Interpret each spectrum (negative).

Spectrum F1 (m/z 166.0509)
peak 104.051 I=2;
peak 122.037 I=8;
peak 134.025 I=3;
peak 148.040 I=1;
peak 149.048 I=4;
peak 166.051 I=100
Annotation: Ion C8H8NO3-, likely [M-H]- of C8H9NO3; structure open.
Peak assignments: 104.051: C7H6N- loss of CH2O3; 122.037: C7H6O2-•; 134.025: C7H4NO2- loss of CH4O; 148.040: C8H6NO2- loss of H2O; 149.048: C8H7NO2-•; 166.051: C8H8NO3- (precursor)

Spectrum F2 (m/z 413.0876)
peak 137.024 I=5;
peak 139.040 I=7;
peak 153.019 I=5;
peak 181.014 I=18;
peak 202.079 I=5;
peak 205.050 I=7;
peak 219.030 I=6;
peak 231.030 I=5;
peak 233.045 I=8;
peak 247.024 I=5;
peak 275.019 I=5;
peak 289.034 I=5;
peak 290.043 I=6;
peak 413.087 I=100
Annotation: Ion C21H17O9-, likely [M-H]- of C21H18O9; structure open.
Peak assignments: 137.024: C7H5O3-; 139.040: C7H7O3-; 153.019: C7H5O4-; 181.014: C8H5O5-; 205.050: C11H9O4-; 219.030: C11H7O5-; 231.030: C12H7O5-; 233.045: C12H9O5-; 247.024: C12H7O6-; 275.019: C13H7O7-; 290.043: C14H10O7-•; 413.087: C21H17O9- (precursor)

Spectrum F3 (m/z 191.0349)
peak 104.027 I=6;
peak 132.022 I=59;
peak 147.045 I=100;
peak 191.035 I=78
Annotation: Ion C10H7O4-, likely [M-H]- of C10H8O4; structure open.
Peak assignments: 147.045: C9H7O2- loss of CO2; 191.035: C10H7O4- (precursor)

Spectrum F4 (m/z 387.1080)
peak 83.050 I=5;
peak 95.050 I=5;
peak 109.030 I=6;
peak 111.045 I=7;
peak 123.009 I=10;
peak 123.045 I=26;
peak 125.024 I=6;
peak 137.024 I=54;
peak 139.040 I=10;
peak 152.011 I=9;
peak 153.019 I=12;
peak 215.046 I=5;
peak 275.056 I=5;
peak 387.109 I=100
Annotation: Ion C20H19O8-, likely [M-H]- of C20H20O8; structure open.
Peak assignments: 83.050: C5H7O-; 95.050: C6H7O-; 109.030: C6H5O2-; 111.045: C6H7O2-; 123.045: C7H7O2-; 125.024: C6H5O3-; 137.024: C7H5O3-; 139.040: C7H7O3-; 152.011: C7H4O4-•; 153.019: C7H5O4-; 275.056: C14H11O6-; 387.109: C20H19O8- (precursor)

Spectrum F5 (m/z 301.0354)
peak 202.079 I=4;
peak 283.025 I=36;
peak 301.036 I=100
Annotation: The ion is C15H9O7-.

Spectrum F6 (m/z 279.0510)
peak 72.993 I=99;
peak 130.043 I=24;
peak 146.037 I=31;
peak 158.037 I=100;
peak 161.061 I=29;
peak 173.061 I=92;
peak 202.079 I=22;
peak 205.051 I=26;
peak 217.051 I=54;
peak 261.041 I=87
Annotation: The ion is C13H11O7-.
Peak assignments: 72.993: C2HO3-; 130.043: C9H6O-•; 146.037: C9H6O2-•; 158.037: C10H6O2-•; 161.061: C10H9O2-; 173.061: C11H9O2-; 205.051: C11H9O4- loss of C2H2O3; 217.051: C12H9O4- loss of CH2O3; 261.041: C13H9O6- loss of H2O

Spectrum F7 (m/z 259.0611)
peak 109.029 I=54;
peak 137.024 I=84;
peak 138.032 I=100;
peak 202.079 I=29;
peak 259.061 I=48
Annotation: Ion C14H11O5-, likely [M-H]- of C14H12O5; structure open.
Peak assignments: 109.029: C6H5O2-; 137.024: C7H5O3-; 138.032: C7H6O3-•; 259.061: C14H11O5- (precursor)
Candidates for C14H12O5 [M-H]-, with the chance of each: phenyl 2-(2,3,5-trihydroxyphenyl)acetate, O=C(Cc1cc(O)cc(O)c1O)Oc1ccccc1 0.10; something else 0.90

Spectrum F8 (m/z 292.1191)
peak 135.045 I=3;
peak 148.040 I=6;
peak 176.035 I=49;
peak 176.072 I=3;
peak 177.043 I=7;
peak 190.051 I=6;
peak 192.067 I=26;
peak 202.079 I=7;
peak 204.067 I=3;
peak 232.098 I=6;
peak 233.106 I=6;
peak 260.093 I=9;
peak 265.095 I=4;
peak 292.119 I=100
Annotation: The ion is C15H18NO5-.
Peak assignments: 135.045: C8H7O2-; 148.040: C8H6NO2-; 176.035: C9H6NO3-; 176.072: C10H10NO2-; 177.043: C9H7NO3-•; 190.051: C10H8NO3-; 192.067: C10H10NO3-; 204.067: C11H10NO3- loss of C4H8O2; 232.098: C13H14NO3- loss of C2H4O2; 233.106: C13H15NO3-•; 260.093: C14H14NO4- loss of CH4O; 292.119: C15H18NO5- (precursor)
